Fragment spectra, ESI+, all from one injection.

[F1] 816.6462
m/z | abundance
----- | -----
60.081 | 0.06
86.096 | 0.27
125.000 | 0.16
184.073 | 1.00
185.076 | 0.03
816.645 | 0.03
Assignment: Level 3: PC 38:1 | C46H90NO8P | [M+H]+. Retention 548 s.
Assigned peaks: 60.081: C3H10N+; 86.096: C5H12N+; 125.000: C2H6O4P+; 184.073: C5H15NO4P+; 816.645: C46H91NO8P+ precursor

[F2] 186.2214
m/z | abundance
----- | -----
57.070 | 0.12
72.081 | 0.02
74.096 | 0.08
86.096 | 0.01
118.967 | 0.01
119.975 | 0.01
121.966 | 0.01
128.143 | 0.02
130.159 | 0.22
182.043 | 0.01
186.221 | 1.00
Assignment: Composition C12H28N+; not identified further. Class: Organonitrogen compounds. Confidence 1.00. Retention 548 s.
Assigned peaks: 57.070: C4H9+; 72.081: C4H10N+; 74.096: C4H12N+; 128.143: C8H18N+; 130.159: C8H20N+; 186.221: C12H28N+ precursor

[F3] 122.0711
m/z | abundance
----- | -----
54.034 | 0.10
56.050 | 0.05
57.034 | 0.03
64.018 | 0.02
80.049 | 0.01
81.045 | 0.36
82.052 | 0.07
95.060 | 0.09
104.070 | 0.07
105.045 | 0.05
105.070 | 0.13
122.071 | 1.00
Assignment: Composition C6H8N3+; not identified further. Confidence 1.00. Retention 548 s.
Assigned peaks: 54.034: C3H4N+; 56.050: C3H6N+; 64.018: C4H2N+; 80.049: C5H6N+; 81.045: C4H5N2+; 95.060: C5H7N2+; 105.045: C6H5N2+; 122.071: C6H8N3+ precursor

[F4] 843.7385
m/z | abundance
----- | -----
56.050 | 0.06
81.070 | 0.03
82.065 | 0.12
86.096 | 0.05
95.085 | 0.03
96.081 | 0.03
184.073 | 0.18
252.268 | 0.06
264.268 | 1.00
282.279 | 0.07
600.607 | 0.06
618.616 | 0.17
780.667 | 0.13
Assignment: Likely formula C49H95NO8 ([M+NH4]+, ion C49H99N2O8+). Confidence 0.91. Retention 547 s.
Assigned peaks: 56.050: C3H6N+; 82.065: C5H8N+; 86.096: C5H12N+; 184.073: C9H12O4+•; 252.268: C17H34N+; 264.268: C18H34N+; 282.279: C18H36NO+; 618.616: C41H80NO2+; 780.667: C47H90NO7+

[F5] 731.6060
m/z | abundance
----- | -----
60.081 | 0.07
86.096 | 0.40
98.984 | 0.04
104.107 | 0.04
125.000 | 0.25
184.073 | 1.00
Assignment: [M+H]+ of SM 36:1;O2, C41H83N2O6P (rule-based lipid annotation). Retention 548 s.
Assigned peaks: 60.081: C3H10N+; 86.096: C5H12N+; 125.000: C2H6O4P+; 184.073: C5H15NO4P+

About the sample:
Organism: Mus musculus
Mass spectrometer: Q Exactive
Extract: 70% methanol
Genotype: Baat knockout
Material: liver
Dataset: BAAT knockout mouse metabolome
